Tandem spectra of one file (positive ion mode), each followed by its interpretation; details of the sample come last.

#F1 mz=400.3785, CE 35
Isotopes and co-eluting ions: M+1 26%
55.0546:3[C4H7+] 57.0702:1[C4H9+] 69.0703:4[C5H9+] 70.0656:7[C4H8N+] 81.8950:1 83.0859:2[C6H11+] 88.0762:15[C4H10NO+] 95.0861:1 97.1016:1 102.0919:6[C5H12NO+] 108.0251:1 149.9951:1 150.0051:1 309.0556:1 338.3431:32[C22H44NO+ (loss of C2H6O2)] 382.3698:2[C24H48NO2+ (loss of H2O)] 400.3802:100[C24H50NO3+ (precursor)]
Annotation: Ion C24H50NO3+, likely [M+H]+ of C24H49NO3; structure open. Retention 612 s.
Structure candidates, most likely first: CCCCCCCCC=CCCCCCCCCN(CCO)CCOCCO as [M+H]+ (0.34); tris(2-hydroxyethyl)-[(Z)-octadec-9-enyl]azanium, CCCCCCCCC=CCCCCCCCC[N+](CCO)(CCO)CCO as [M]+ (0.04); none of these (0.62)

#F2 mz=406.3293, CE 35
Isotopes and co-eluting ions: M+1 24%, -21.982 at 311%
360.3251:60[C22H43NNaO+ (loss of CH2O2)] 406.3307:100[C23H45NNaO3+ (precursor)]
Annotation: Ion formula C23H45NNaO3+; adduct and structure open. Retention 630 s.
Structure candidates for C23H45NO3 [M+Na]+, most likely first: Serinolamide A, CCCCCCCCCCCCCC=CCCC(=O)N(C)C(CO)COC (0.17); 11-(dodecanoylamino)undecanoic acid, CCCCCCCCCCCC(=O)NCCCCCCCCCCC(=O)O (0.03); none of these (0.80)

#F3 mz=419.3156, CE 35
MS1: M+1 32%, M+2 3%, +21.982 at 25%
57.0703:34[C4H9+] 68.0839:4 71.0859:68[C5H11+] 85.1017:34[C6H13+] 99.0913:5 114.1469:4 149.0239:100[C8H5O3+] 161.9634:4 172.7932:4 179.9737:6 197.9851:5 293.1781:6 321.2112:4 396.7131:33
Annotation: Putatively Diisononyl phthalate (C26H42O4, [M+H]+): CC(C)CCCCCCOC(=O)c1ccccc1C(=O)OCCCCCCC(C)C Stereochemistry is not determined. Retention 713 s.

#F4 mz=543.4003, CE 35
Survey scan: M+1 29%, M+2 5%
55.0546:4 57.0702:3 76.0397:88[C2H6NO2+] 81.0702:8[C6H9+] 83.0859:10[C6H11+] 87.0557:19[C3H7N2O+] 93.0702:5[C7H9+] 95.0859:5[C7H11+] 97.0653:4 97.1017:12[C7H13+] 107.0860:11[C8H11+] 111.0806:4 111.1173:3 115.0507:22[C4H7N2O2+] 121.1015:8[C9H13+] 133.0614:100[C4H9N2O3+] 163.1487:34[C12H19+] 181.1594:64[C12H21O+] 199.1698:9[C12H23O2+] 210.1861:9[C13H24NO+] 213.1857:28[C13H25O2+] 238.1812:37[C14H24NO2+] 274.2017:4[C14H28NO4+] 313.2138:9[C16H29N2O4+] 331.2242:20[C16H31N2O5+] 543.4026:37[C29H55N2O7+ (precursor)]
Annotation: Ion C29H55N2O7+, likely [M+H]+ of C29H54N2O7; structure open. Retention 637 s.

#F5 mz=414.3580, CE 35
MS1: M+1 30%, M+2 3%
57.0702:13[C4H9+] 69.0702:4[C5H9+] 71.0860:17[C5H11+] 85.1015:7[C6H13+] 89.0601:12 93.0700:3 95.0858:5[C7H11+] 97.1017:3 112.0762:41[C6H10NO+] 121.0651:13[C8H9O+] 130.0869:23[C6H12NO2+] 133.0865:5 165.0917:7[C10H13O2+] 271.1548:25 311.2956:99[C20H39O2+] 318.7533:3 356.2550:4 396.3487:100[C24H46NO3+ (loss of H2O)] 397.3517:4 414.3591:19[C24H48NO4+ (precursor)]
Annotation: Ion formula C24H48NO4+; adduct and structure open. Retention 653 s.

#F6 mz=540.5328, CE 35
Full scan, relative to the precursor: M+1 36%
70.0656:4[C4H8N+] 71.0860:3[C5H11+] 83.0860:1 85.1017:2[C6H13+] 88.0762:8[C4H10NO+] 95.0861:1 102.0919:7[C5H12NO+] 256.2647:34[C16H34NO+] 274.2753:3[C16H36NO2+] 283.2645:21[C18H35O2+] 284.2961:21[C18H38NO+] 302.3068:1[C18H40NO2+] 311.2960:32[C20H39O2+] 540.5377:100[C34H70NO3+ (precursor)]
Annotation: Ion formula C34H70NO3+; adduct and structure open. Retention 680 s.

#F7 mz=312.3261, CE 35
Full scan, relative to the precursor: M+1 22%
55.0546:8[C4H7+] 57.0703:3[C4H9+] 58.0655:1[C3H8N+] 60.0446:1[C2H6NO+] 62.0604:6[C2H8NO+] 69.0703:10[C5H9+] 71.0859:1[C5H11+] 83.0860:4[C6H11+] 91.0546:1 97.1015:2[C7H13+] 142.9393:1 149.0236:1 278.2371:1 294.3168:3[C20H40N+ (loss of H2O)] 312.3274:100[C20H42NO+ (precursor)]
Annotation: Ion formula C20H42NO+; adduct and structure open. Likely class: Organonitrogen compounds. Retention 615 s.

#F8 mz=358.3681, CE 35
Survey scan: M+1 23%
70.0657:7[C4H8N+] 71.0860:2[C5H11+] 85.1017:1[C6H13+] 88.0763:10[C4H10NO+] 102.0919:3[C5H12NO+] 106.0869:5[C4H12NO2+] 314.3433:1[C20H44NO+ (loss of C2H4O)] 340.3590:6[C22H46NO+ (loss of H2O)] 358.3698:100[C22H48NO2+ (precursor)]
Annotation: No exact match. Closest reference: Lauryldiethanolamine, CCCCCCCCCCCCN(CCO)CCO ([M+H]+ 274.2741), shifted by +84.0939 (+C6H12). 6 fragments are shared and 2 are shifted. Ion C22H48NO2+, neutral C22H47NO2. Likely change: C6H12 more (longer chain). The link is tentative. Retention 623 s.

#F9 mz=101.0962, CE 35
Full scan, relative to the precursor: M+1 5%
55.0545:5[C4H7+ (loss of C2H6O)] 59.0495:100[C3H7O+ (loss of C3H6)] 69.0703:15[C5H9+ (loss of CH4O)] 101.0967:13[C6H13O+ (precursor)]
Annotation: Ion C6H13O+, likely [M+H]+ of C6H12O; structure open. Likely class: Organooxygen compounds. Retention 695 s.
Structure candidates for C6H12O [M+H]+, most likely first: Methyl isobutyl ketone, CC(=O)CC(C)C (0.30); 1-methoxypent-1-ene, CCCC=COC (0.21); 1-methoxy-3-methylbut-1-ene, COC=CC(C)C (0.07); none of these (0.42)

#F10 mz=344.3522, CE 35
57.0703:4[C4H9+] 70.0655:25 71.0860:4 88.0762:100 106.0868:23 283.2643:42 344.3523:8[C21H46NO2+ (precursor)]
Annotation: Ion formula C21H46NO2+; adduct and structure open. Retention 617 s.

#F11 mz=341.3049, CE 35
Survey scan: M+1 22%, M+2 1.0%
55.0544:5[C4H7+] 57.0339:9[C3H5O+] 57.0703:36[C4H9+] 58.0735:2 67.0547:7[C5H7+] 69.0703:9[C5H9+] 71.0860:30[C5H11+] 81.0704:13[C6H9+] 83.0860:9[C6H11+] 85.1016:17[C6H13+] 89.0600:2 93.0701:2[C7H9+] 95.0860:17[C7H11+] 97.1017:7[C7H13+] 106.8622:1 109.1020:7[C8H13+] 111.1171:3[C8H15+] 123.1172:2[C9H15+] 137.1329:2[C10H17+] 147.8217:1 151.1493:1 191.8409:1 213.1174:2 227.1517:1 267.2699:2[C18H35O+ (loss of C3H6O2)] 278.0461:1 285.2802:8[C18H37O2+ (loss of C3H4O)] 341.3063:100[C21H41O3+ (precursor)]
Annotation: Ion formula C21H41O3+; adduct and structure open. Retention 665 s.

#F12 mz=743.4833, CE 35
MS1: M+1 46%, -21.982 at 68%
195.0037:71[C3H9NaO6P+] 301.1422:6 353.2679:3 413.2681:100[C19H42O7P+] 549.4904:7[C35H65O4+] 571.4726:6[C35H64NaO4+] 743.4867:18[C38H73NaO10P+ (precursor)]
Annotation: Ion C38H73NaO10P+, likely [M+Na]+ of C38H73O10P; structure open. Retention 699 s.

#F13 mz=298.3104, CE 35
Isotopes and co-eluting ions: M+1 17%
55.0545:2[C4H7+] 57.0703:17[C4H9+] 59.9785:1 71.0860:8[C5H11+] 76.0398:7 85.1014:2[C6H13+] 123.1316:1 164.0170:1 220.0697:1 298.3116:100[C19H40NO+ (precursor)]
Annotation: Ion formula C19H40NO+; adduct and structure open. Retention 613 s.

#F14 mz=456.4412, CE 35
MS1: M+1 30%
57.0703:4[C4H9+] 70.0656:6 71.0859:3[C5H11+] 85.1017:2 88.0761:9 102.0918:8 200.2016:50[C12H26NO+] 218.2122:4[C12H28NO2+] 283.2643:53[C18H35O2+] 456.4430:100[C28H58NO3+ (precursor)]
Annotation: Tentative composition C28H58NO3+. Retention 650 s.

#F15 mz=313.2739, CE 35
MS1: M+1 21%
55.0546:3[C4H7+] 57.0339:10[C3H5O+] 57.0703:25[C4H9+] 67.0547:9[C5H7+] 69.0703:9[C5H9+] 71.0860:33[C5H11+] 81.0704:14[C6H9+] 83.0860:11[C6H11+] 85.0651:1 85.1017:18[C6H13+] 89.0602:3 95.0861:21[C7H11+] 97.1017:7[C7H13+] 103.0759:2[C5H11O2+] 109.1018:10[C8H13+] 111.1172:1[C8H15+] 117.0914:1 123.1174:4[C9H15+] 137.1331:2[C10H17+] 239.2379:3[C16H31O+ (loss of C3H6O2)] 257.2486:8[C16H33O2+ (loss of C3H4O)] 313.2752:100[C19H37O3+ (precursor)]
Annotation: Ion formula C19H37O3+; adduct and structure open. Retention 700 s.

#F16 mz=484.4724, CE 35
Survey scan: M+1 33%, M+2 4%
57.0703:3[C4H9+] 70.0655:4[C4H8N+] 71.0860:3[C5H11+] 81.0704:1 85.1016:2[C6H13+] 88.0762:9[C4H10NO+] 95.0861:1 102.0919:7[C5H12NO+] 228.2331:34[C14H30NO+] 246.2438:3[C14H32NO2+] 255.2329:15[C16H31O2+] 256.2645:16[C16H34NO+] 283.2643:36[C18H35O2+] 484.4745:100[C30H62NO3+ (precursor)]
Annotation: Tentative composition C30H62NO3+. Retention 668 s.

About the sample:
Sample origin: Vibrio cholerae
Instrument: Thermo Fusion Orbitrap
Strain: N16961 background
Material: bacterial cells
Method: rp pos
This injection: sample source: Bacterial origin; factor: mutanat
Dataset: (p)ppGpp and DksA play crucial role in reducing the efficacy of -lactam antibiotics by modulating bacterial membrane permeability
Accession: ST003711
